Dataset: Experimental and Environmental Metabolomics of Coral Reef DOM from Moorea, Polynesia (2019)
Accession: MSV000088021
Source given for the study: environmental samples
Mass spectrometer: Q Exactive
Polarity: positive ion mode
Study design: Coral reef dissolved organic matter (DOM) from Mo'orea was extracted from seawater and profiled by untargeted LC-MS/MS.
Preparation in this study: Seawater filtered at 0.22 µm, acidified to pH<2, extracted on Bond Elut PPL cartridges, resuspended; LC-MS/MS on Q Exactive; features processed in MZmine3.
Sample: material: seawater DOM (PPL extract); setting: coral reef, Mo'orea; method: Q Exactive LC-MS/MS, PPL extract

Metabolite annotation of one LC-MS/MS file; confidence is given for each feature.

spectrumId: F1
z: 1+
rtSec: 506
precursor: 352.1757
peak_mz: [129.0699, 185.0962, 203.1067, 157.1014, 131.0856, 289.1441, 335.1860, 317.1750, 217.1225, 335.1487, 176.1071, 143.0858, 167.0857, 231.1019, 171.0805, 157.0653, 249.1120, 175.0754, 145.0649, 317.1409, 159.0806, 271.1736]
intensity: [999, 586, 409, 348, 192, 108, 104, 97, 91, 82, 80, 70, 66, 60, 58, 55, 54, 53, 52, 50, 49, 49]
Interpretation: Likely formula C18H22O6 ([M+NH4]+, ion C18H26NO6+). Estimated probability 0.97.
Peak formulas, by exact mass: 129.0699 C10H9+; 131.0856 C10H11+; 143.0858 C11H11+; 145.0649 C10H9O+; 157.0653 C11H9O+; 157.1014 C12H13+; 159.0806 C11H11O+; 167.0857 C13H11+; 171.0805 C12H11O+; 175.0754 C11H11O2+; 176.1071 C11H14NO+; 185.0962 C13H13O+; 203.1067 C13H15O2+; 217.1225 C14H17O2+; 231.1019 C14H15O3+; 249.1120 C14H17O4+; 289.1441 C17H21O4+ (CH5NO2 lost); 335.1487 C18H23O6+ (NH3 lost)

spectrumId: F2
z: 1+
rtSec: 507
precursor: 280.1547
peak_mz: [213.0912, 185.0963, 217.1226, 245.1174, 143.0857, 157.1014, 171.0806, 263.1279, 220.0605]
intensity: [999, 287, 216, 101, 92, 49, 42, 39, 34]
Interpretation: Composition C15H22NO4+; not identified further. Estimated probability 1.00.
Peak formulas, by exact mass: 143.0857 C11H11+; 157.1014 C12H13+; 171.0806 C12H11O+; 185.0963 C13H13O+ (C2H9NO3 lost); 213.0912 C14H13O2+ (CH9NO2 lost); 217.1226 C14H17O2+ (CH5NO2 lost); 245.1174 C15H17O3+ (H2O + NH3 lost)

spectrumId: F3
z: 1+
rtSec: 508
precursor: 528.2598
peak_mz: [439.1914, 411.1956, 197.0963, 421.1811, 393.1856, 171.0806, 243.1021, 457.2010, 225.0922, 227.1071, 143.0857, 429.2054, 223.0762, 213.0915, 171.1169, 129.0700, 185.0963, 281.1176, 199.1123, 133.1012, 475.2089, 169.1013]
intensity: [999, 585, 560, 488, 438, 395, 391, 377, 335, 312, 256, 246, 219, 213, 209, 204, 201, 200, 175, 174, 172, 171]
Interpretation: Likely formula C29H34O8 ([M+NH4]+, ion C29H38NO8+). Estimated probability 0.93.
Peak formulas, by exact mass: 129.0700 C10H9+; 133.1012 C10H13+; 143.0857 C11H11+; 169.1013 C13H13+; 171.0806 C12H11O+; 171.1169 C13H15+; 185.0963 C13H13O+; 197.0963 C14H13O+; 199.1123 C14H15O+; 213.0915 C14H13O2+; 223.0762 C15H11O2+; 225.0922 C15H13O2+; 227.1071 C15H15O2+; 243.1021 C15H15O3+; 281.1176 C18H17O3+; 393.1856 C28H25O2+; 411.1956 C28H27O3+; 429.2054 C28H29O4+ (CH9NO4 lost); 439.1914 C29H27O4+ (H11NO4 lost); 457.2010 C29H29O5+ (H9NO3 lost)

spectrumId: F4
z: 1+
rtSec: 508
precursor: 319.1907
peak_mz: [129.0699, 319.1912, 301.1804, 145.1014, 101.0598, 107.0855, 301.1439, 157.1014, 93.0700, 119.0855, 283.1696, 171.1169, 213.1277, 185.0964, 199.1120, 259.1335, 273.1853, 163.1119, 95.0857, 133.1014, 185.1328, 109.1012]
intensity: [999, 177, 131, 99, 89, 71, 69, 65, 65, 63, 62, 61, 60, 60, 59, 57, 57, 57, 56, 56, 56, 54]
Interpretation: Composition C19H27O4+; not identified further. Estimated probability 1.00.
Peak formulas, by exact mass: 93.0700 C7H9+; 95.0857 C7H11+; 101.0598 C5H9O2+; 107.0855 C8H11+; 109.1012 C8H13+; 119.0855 C9H11+; 129.0699 C10H9+; 133.1014 C10H13+; 145.1014 C11H13+; 157.1014 C12H13+; 163.1119 C11H15O+; 171.1169 C13H15+; 185.0964 C13H13O+; 185.1328 C14H17+; 199.1120 C14H15O+; 213.1277 C15H17O+; 259.1335 C16H19O3+ (C3H8O lost); 273.1853 C18H25O2+ (CH2O2 lost); 283.1696 C19H23O2+ (2 H2O lost); 301.1804 C19H25O3+ (H2O lost); 319.1912 precursor

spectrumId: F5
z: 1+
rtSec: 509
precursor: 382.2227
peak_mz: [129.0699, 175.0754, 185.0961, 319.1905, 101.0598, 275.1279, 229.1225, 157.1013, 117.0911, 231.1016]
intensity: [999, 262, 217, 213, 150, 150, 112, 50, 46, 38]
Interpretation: Likely formula C20H28O6 ([M+NH4]+, ion C20H32NO6+). Estimated probability 0.97.
Peak formulas, by exact mass: 101.0598 C5H9O2+; 117.0911 C6H13O2+; 129.0699 C10H9+; 157.1013 C12H13+; 175.0754 C11H11O2+; 185.0961 C13H13O+; 319.1905 C19H27O4+ (CH5NO2 lost)

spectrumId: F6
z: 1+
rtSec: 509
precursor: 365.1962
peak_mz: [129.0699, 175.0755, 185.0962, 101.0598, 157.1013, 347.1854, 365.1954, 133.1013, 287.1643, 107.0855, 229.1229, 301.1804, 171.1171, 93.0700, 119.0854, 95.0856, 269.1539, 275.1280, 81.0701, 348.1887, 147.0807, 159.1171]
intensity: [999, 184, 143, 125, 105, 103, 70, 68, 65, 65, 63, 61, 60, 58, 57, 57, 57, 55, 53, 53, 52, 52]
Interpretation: Composition C20H29O6+; not identified further. Estimated probability 1.00.
Peak formulas, by exact mass: 81.0701 C6H9+; 93.0700 C7H9+; 95.0856 C7H11+; 101.0598 C5H9O2+; 107.0855 C8H11+; 119.0854 C9H11+; 129.0699 C10H9+; 133.1013 C10H13+; 147.0807 C10H11O+; 157.1013 C12H13+; 159.1171 C12H15+; 171.1171 C13H15+; 175.0755 C11H11O2+; 185.0962 C13H13O+; 229.1229 C15H17O2+; 269.1539 C18H21O2+ (C2H8O4 lost); 275.1280 C16H19O4+ (C4H10O2 lost); 287.1643 C18H23O3+ (C2H6O3 lost); 301.1804 C19H25O3+ (CH2O2 + H2O lost); 347.1854 C20H27O5+ (H2O lost); 365.1954 precursor

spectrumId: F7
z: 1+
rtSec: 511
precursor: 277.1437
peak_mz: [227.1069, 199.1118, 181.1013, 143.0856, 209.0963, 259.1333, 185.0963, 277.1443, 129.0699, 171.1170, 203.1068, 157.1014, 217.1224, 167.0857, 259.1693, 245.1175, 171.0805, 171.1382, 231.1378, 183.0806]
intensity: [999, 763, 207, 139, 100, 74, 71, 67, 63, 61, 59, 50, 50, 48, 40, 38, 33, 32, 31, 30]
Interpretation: Composition C16H21O4+; not identified further. Estimated probability 1.00.
Peak formulas, by exact mass: 129.0699 C10H9+; 143.0856 C11H11+; 157.1014 C12H13+; 167.0857 C13H11+; 171.1170 C13H15+; 181.1013 C14H13+ (C2H8O4 lost); 185.0963 C13H13O+ (C3H8O3 lost); 199.1118 C14H15O+ (C2H6O3 lost); 203.1068 C13H15O2+ (C3H6O2 lost); 209.0963 C15H13O+ (CH8O3 lost); 217.1224 C14H17O2+ (C2H4O2 lost); 227.1069 C15H15O2+ (CH6O2 lost); 259.1333 C16H19O3+ (H2O lost); 277.1443 precursor

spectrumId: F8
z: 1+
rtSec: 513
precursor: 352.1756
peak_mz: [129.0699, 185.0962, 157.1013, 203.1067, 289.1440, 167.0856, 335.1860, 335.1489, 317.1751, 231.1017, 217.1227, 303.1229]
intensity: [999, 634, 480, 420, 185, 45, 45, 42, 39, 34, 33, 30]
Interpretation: Composition C18H26NO6+; not identified further. Estimated probability 1.00.
Peak formulas, by exact mass: 129.0699 C10H9+; 157.1013 C12H13+; 167.0856 C13H11+; 185.0962 C13H13O+; 203.1067 C13H15O2+; 289.1440 C17H21O4+ (CH5NO2 lost); 335.1489 C18H23O6+ (NH3 lost)

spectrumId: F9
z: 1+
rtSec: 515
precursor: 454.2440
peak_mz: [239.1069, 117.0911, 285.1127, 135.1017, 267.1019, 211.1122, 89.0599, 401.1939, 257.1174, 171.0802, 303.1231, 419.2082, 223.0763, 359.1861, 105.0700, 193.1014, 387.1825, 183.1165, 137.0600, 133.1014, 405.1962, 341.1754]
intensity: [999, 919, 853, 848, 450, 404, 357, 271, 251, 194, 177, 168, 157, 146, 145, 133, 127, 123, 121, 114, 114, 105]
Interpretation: Likely formula C23H32O8 ([M+NH4]+, ion C23H36NO8+). Estimated probability 0.91.
Peak formulas, by exact mass: 89.0599 C4H9O2+; 105.0700 C8H9+; 117.0911 C6H13O2+; 133.1014 C10H13+; 135.1017 C6H15O3+; 137.0600 C8H9O2+; 171.0802 C12H11O+; 183.1165 C14H15+; 193.1014 C15H13+; 211.1122 C15H15O+; 223.0763 C15H11O2+; 239.1069 C16H15O2+; 341.1754 C21H25O4+; 359.1861 C21H27O5+ (C2H9NO3 lost)

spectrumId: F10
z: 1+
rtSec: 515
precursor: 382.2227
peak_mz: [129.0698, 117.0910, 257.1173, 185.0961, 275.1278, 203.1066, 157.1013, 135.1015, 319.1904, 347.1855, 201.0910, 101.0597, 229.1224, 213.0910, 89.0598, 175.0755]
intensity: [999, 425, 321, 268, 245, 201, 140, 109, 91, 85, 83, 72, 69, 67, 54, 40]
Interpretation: Likely formula C20H28O6 ([M+NH4]+, ion C20H32NO6+). Estimated probability 0.99.
Peak formulas, by exact mass: 89.0598 C4H9O2+; 101.0597 C5H9O2+; 117.0910 C6H13O2+; 129.0698 C10H9+; 135.1015 C6H15O3+; 157.1013 C12H13+; 175.0755 C11H11O2+; 185.0961 C13H13O+; 201.0910 C13H13O2+; 203.1066 C13H15O2+; 319.1904 C19H27O4+ (CH5NO2 lost); 347.1855 C20H27O5+ (H2O + NH3 lost)

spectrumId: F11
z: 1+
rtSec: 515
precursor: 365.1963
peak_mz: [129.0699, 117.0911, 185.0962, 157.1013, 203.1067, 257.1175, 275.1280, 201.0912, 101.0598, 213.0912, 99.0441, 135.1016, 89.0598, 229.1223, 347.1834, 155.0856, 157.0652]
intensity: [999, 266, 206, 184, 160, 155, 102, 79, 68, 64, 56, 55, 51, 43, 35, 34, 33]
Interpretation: Likely formula C20H28O6 ([M+H]+, ion C20H29O6+). Estimated probability 0.89.
Peak formulas, by exact mass: 89.0598 C4H9O2+; 99.0441 C5H7O2+; 101.0598 C5H9O2+; 117.0911 C6H13O2+; 129.0699 C10H9+; 135.1016 C6H15O3+; 157.1013 C12H13+; 185.0962 C13H13O+; 201.0912 C13H13O2+; 203.1067 C13H15O2+; 229.1223 C15H17O2+; 275.1280 C16H19O4+ (C4H10O2 lost)

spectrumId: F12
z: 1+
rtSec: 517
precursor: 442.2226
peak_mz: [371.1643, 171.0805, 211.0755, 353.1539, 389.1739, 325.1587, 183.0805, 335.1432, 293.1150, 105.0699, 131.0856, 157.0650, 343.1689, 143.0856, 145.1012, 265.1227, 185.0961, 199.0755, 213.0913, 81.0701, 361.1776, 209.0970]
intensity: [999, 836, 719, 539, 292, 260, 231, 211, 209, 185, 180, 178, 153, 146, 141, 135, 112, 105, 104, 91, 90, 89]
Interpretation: Likely formula C25H28O6 ([M+NH4]+, ion C25H32NO6+). Estimated probability 0.95.
Peak formulas, by exact mass: 81.0701 C6H9+; 105.0699 C8H9+; 131.0856 C10H11+; 143.0856 C11H11+; 145.1012 C11H13+; 157.0650 C11H9O+; 171.0805 C12H11O+; 183.0805 C13H11O+; 185.0961 C13H13O+; 199.0755 C13H11O2+; 209.0970 C15H13O+; 211.0755 C14H11O2+; 213.0913 C14H13O2+; 265.1227 C18H17O2+; 325.1587 C24H21O+; 343.1689 C24H23O2+ (CH9NO4 lost); 353.1539 C25H21O2+ (H11NO4 lost); 371.1643 C25H23O3+ (H9NO3 lost)

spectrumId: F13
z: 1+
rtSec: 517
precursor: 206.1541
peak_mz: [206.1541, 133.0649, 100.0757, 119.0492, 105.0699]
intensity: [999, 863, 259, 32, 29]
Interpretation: Likely formula C13H19NO ([M+H]+, ion C13H20NO+). Class: Benzene and substituted derivatives. Estimated probability 0.99.
Peak formulas, by exact mass: 100.0757 C5H10NO+; 133.0649 C9H9O+ (C4H11N lost); 206.1541 precursor

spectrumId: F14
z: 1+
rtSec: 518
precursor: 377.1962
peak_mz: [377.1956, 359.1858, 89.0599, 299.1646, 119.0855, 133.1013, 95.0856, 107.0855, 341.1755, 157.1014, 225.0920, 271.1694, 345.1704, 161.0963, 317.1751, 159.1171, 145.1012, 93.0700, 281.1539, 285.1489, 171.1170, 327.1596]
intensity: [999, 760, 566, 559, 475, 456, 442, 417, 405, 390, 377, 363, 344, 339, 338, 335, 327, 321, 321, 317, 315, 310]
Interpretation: Likely formula C21H28O6 ([M+H]+, ion C21H29O6+). Estimated probability 0.87.
Peak formulas, by exact mass: 93.0700 C7H9+; 95.0856 C7H11+; 107.0855 C8H11+; 119.0855 C9H11+; 133.1013 C10H13+; 145.1012 C11H13+; 157.1014 C12H13+; 159.1171 C12H15+; 161.0963 C11H13O+; 171.1170 C13H15+; 271.1694 C18H23O2+; 281.1539 C19H21O2+ (C2H8O4 lost); 285.1489 C18H21O3+ (C3H8O3 lost); 299.1646 C19H23O3+ (C2H6O3 lost); 317.1751 C19H25O4+ (C2H4O2 lost); 327.1596 C20H23O4+ (CH6O2 lost); 341.1755 C21H25O4+ (2 H2O lost); 345.1704 C20H25O5+ (CH4O lost); 359.1858 C21H27O5+ (H2O lost); 377.1956 precursor

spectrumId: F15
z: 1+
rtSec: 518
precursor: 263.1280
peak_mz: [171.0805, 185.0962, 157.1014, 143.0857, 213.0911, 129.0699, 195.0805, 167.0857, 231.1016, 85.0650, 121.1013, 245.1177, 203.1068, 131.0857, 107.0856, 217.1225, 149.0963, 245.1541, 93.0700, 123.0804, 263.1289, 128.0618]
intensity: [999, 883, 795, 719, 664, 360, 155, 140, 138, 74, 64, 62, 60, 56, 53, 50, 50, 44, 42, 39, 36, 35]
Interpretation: Likely formula C15H18O4 ([M+H]+, ion C15H19O4+). Estimated probability 0.89.
Peak formulas, by exact mass: 85.0650 C5H9O+; 93.0700 C7H9+; 107.0856 C8H11+; 121.1013 C9H13+; 129.0699 C10H9+; 131.0857 C10H11+; 143.0857 C11H11+; 149.0963 C10H13O+; 157.1014 C12H13+; 167.0857 C13H11+ (C2H8O4 lost); 171.0805 C12H11O+ (C3H8O3 lost); 185.0962 C13H13O+ (C2H6O3 lost); 195.0805 C14H11O+ (CH8O3 lost); 203.1068 C13H15O2+ (C2H4O2 lost); 213.0911 C14H13O2+ (CH6O2 lost); 217.1225 C14H17O2+ (CH2O2 lost); 231.1016 C14H15O3+ (CH4O lost); 245.1177 C15H17O3+ (H2O lost); 263.1289 precursor

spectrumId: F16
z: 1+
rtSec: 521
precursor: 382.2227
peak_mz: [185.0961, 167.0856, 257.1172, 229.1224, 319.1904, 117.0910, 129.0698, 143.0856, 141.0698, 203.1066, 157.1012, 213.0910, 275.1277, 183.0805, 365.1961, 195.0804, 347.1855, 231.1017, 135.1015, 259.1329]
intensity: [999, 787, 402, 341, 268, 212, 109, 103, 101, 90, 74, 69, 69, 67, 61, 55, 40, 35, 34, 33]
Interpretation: Likely formula C20H28O6 ([M+NH4]+, ion C20H32NO6+). Estimated probability 0.98.
Peak formulas, by exact mass: 117.0910 C6H13O2+; 129.0698 C10H9+; 141.0698 C11H9+; 143.0856 C11H11+; 157.1012 C12H13+; 167.0856 C13H11+; 183.0805 C13H11O+; 185.0961 C13H13O+; 195.0804 C14H11O+; 203.1066 C13H15O2+; 319.1904 C19H27O4+ (CH5NO2 lost); 365.1961 C20H29O6+ (NH3 lost)

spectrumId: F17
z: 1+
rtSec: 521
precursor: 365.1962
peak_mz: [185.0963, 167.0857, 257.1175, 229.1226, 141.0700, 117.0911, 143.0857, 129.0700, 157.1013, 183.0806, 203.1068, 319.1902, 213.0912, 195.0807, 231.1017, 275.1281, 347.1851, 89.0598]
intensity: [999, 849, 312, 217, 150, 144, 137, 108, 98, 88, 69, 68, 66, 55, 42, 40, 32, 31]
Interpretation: Likely formula C20H28O6 ([M+H]+, ion C20H29O6+). Estimated probability 0.87.
Peak formulas, by exact mass: 117.0911 C6H13O2+; 129.0700 C10H9+; 141.0700 C11H9+; 143.0857 C11H11+; 157.1013 C12H13+; 167.0857 C13H11+; 183.0806 C13H11O+; 185.0963 C13H13O+; 195.0807 C14H11O+; 203.1068 C13H15O2+; 229.1226 C15H17O2+; 231.1017 C14H15O3+; 319.1902 C19H27O4+ (CH2O2 lost)

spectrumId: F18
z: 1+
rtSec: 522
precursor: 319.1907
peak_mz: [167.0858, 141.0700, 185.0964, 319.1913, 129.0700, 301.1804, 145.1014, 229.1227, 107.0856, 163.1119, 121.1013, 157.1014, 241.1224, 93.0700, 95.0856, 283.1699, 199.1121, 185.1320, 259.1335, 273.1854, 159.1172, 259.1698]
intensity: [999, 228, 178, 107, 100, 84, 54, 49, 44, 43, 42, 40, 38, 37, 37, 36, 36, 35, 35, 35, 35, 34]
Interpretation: Composition C19H27O4+; not identified further. Estimated probability 1.00.
Peak formulas, by exact mass: 107.0856 C8H11+; 121.1013 C9H13+; 129.0700 C10H9+; 141.0700 C11H9+; 145.1014 C11H13+; 163.1119 C11H15O+; 167.0858 C13H11+; 185.0964 C13H13O+; 229.1227 C15H17O2+ (C4H10O2 lost); 301.1804 C19H25O3+ (H2O lost); 319.1913 precursor

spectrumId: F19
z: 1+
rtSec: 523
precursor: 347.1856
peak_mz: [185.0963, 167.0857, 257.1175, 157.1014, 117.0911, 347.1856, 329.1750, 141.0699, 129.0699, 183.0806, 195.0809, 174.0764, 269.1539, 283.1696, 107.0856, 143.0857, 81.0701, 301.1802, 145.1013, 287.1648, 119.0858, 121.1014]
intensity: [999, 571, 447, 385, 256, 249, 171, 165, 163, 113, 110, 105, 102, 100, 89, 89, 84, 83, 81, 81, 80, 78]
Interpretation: Composition C20H27O5+; not identified further. Estimated probability 1.00.
Peak formulas, by exact mass: 81.0701 C6H9+; 107.0856 C8H11+; 117.0911 C6H13O2+; 119.0858 C9H11+; 121.1014 C9H13+; 129.0699 C10H9+; 141.0699 C11H9+; 143.0857 C11H11+; 145.1013 C11H13+; 157.1014 C12H13+; 167.0857 C13H11+; 183.0806 C13H11O+; 185.0963 C13H13O+; 257.1175 C16H17O3+ (C4H10O2 lost); 269.1539 C18H21O2+ (C2H6O3 lost); 283.1696 C19H23O2+ (CH2O2 + H2O lost); 287.1648 C18H23O3+ (C2H4O2 lost); 301.1802 C19H25O3+ (CH2O2 lost); 329.1750 C20H25O4+ (H2O lost); 347.1856 precursor

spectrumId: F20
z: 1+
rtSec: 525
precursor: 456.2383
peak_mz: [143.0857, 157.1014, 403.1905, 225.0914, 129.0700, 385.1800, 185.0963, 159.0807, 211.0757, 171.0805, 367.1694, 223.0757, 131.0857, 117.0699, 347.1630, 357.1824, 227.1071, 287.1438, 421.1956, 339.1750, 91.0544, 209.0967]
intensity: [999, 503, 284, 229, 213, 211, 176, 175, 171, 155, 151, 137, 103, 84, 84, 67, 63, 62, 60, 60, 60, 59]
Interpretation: Likely formula C26H30O6 ([M+NH4]+, ion C26H34NO6+). Estimated probability 0.98.
Peak formulas, by exact mass: 91.0544 C7H7+; 117.0699 C9H9+; 129.0700 C10H9+; 131.0857 C10H11+; 143.0857 C11H11+; 157.1014 C12H13+; 159.0807 C11H11O+; 171.0805 C12H11O+; 185.0963 C13H13O+; 209.0967 C15H13O+; 211.0757 C14H11O2+; 223.0757 C15H11O2+; 225.0914 C15H13O2+; 227.1071 C15H15O2+; 339.1750 C25H23O+; 367.1694 C26H23O2+ (H11NO4 lost); 385.1800 C26H25O3+ (H9NO3 lost); 403.1905 C26H27O4+ (2 H2O + NH3 lost)

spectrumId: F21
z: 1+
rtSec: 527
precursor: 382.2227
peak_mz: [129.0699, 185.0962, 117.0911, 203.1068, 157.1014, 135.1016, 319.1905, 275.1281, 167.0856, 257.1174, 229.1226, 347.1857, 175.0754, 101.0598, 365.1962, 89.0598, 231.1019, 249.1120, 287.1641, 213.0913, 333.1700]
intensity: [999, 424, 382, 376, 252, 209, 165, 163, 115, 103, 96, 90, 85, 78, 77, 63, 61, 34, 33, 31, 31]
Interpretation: Likely formula C20H28O6 ([M+NH4]+, ion C20H32NO6+). Estimated probability 0.98.
Peak formulas, by exact mass: 89.0598 C4H9O2+; 101.0598 C5H9O2+; 117.0911 C6H13O2+; 129.0699 C10H9+; 135.1016 C6H15O3+; 157.1014 C12H13+; 167.0856 C13H11+; 175.0754 C11H11O2+; 185.0962 C13H13O+; 203.1068 C13H15O2+; 319.1905 C19H27O4+ (CH5NO2 lost); 347.1857 C20H27O5+ (H2O + NH3 lost); 365.1962 C20H29O6+ (NH3 lost)

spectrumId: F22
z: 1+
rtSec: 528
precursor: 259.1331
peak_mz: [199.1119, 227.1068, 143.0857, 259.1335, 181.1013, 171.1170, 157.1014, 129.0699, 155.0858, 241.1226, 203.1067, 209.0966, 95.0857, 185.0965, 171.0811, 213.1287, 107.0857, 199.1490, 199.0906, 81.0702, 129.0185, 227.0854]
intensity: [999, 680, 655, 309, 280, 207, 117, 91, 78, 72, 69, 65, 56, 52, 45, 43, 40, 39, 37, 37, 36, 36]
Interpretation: Composition C16H19O3+; not identified further. Estimated probability 1.00.
Peak formulas, by exact mass: 95.0857 C7H11+; 107.0857 C8H11+; 129.0699 C10H9+; 143.0857 C11H11+; 155.0858 C12H11+; 157.1014 C12H13+; 171.0811 C12H11O+ (C4H8O2 lost); 171.1170 C13H15+ (C3H4O3 lost); 181.1013 C14H13+ (C2H6O3 lost); 185.0965 C13H13O+ (C3H6O2 lost); 199.1119 C14H15O+ (C2H4O2 lost); 203.1067 C13H15O2+ (C3H4O lost); 209.0966 C15H13O+ (CH6O2 lost); 227.1068 C15H15O2+ (CH4O lost); 241.1226 C16H17O2+ (H2O lost); 259.1335 precursor

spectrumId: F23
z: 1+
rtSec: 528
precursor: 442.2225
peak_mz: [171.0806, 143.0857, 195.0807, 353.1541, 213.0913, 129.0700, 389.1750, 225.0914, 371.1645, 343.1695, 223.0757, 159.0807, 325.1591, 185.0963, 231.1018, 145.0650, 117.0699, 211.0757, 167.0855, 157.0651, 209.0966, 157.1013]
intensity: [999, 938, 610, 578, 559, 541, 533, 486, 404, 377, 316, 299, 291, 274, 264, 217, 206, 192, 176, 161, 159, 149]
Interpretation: Likely formula C25H28O6 ([M+NH4]+, ion C25H32NO6+). Estimated probability 0.98.
Peak formulas, by exact mass: 117.0699 C9H9+; 129.0700 C10H9+; 143.0857 C11H11+; 145.0650 C10H9O+; 157.0651 C11H9O+; 157.1013 C12H13+; 159.0807 C11H11O+; 167.0855 C13H11+; 171.0806 C12H11O+; 185.0963 C13H13O+; 195.0807 C14H11O+; 209.0966 C15H13O+; 211.0757 C14H11O2+; 213.0913 C14H13O2+; 223.0757 C15H11O2+; 225.0914 C15H13O2+; 231.1018 C14H15O3+; 325.1591 C24H21O+; 343.1695 C24H23O2+ (CH9NO4 lost); 353.1541 C25H21O2+ (H11NO4 lost); 371.1645 C25H23O3+ (H9NO3 lost); 389.1750 C25H25O4+ (2 H2O + NH3 lost)

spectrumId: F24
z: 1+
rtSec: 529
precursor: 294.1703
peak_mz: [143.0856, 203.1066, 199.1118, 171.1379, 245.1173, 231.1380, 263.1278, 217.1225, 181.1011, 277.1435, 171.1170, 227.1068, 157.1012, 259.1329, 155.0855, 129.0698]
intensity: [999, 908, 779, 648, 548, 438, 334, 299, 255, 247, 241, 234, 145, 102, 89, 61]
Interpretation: Composition C16H24NO4+; not identified further. Class: Prenol lipids. Estimated probability 1.00.
Peak formulas, by exact mass: 129.0698 C10H9+; 143.0856 C11H11+; 155.0855 C12H11+; 157.1012 C12H13+; 171.1170 C13H15+; 171.1379 C10H19O2+; 181.1011 C14H13+; 199.1118 C14H15O+ (C2H9NO3 lost); 203.1066 C13H15O2+ (C3H9NO2 lost); 217.1225 C14H17O2+ (C2H7NO2 lost); 227.1068 C15H15O2+ (CH9NO2 lost); 231.1380 C15H19O2+ (CH5NO2 lost); 245.1173 C15H17O3+ (CH7NO lost); 259.1329 C16H19O3+ (H2O + NH3 lost); 263.1278 C15H19O4+ (CH5N lost); 277.1435 C16H21O4+ (NH3 lost)

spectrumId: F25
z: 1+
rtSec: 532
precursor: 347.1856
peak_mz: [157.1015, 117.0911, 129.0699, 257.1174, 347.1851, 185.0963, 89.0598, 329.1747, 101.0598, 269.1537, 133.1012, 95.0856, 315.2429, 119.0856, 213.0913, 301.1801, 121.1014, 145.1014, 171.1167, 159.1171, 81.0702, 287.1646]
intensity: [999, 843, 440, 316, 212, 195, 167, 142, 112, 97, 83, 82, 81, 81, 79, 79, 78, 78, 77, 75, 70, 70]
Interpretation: Composition C20H27O5+; not identified further. Estimated probability 1.00.
Peak formulas, by exact mass: 81.0702 C6H9+; 95.0856 C7H11+; 101.0598 C5H9O2+; 117.0911 C6H13O2+; 119.0856 C9H11+; 121.1014 C9H13+; 129.0699 C10H9+; 133.1012 C10H13+; 145.1014 C11H13+; 157.1015 C12H13+; 159.1171 C12H15+; 171.1167 C13H15+; 185.0963 C13H13O+; 213.0913 C14H13O2+; 257.1174 C16H17O3+ (C4H10O2 lost); 269.1537 C18H21O2+ (C2H6O3 lost); 287.1646 C18H23O3+ (C2H4O2 lost); 301.1801 C19H25O3+ (CH2O2 lost); 329.1747 C20H25O4+ (H2O lost); 347.1851 precursor
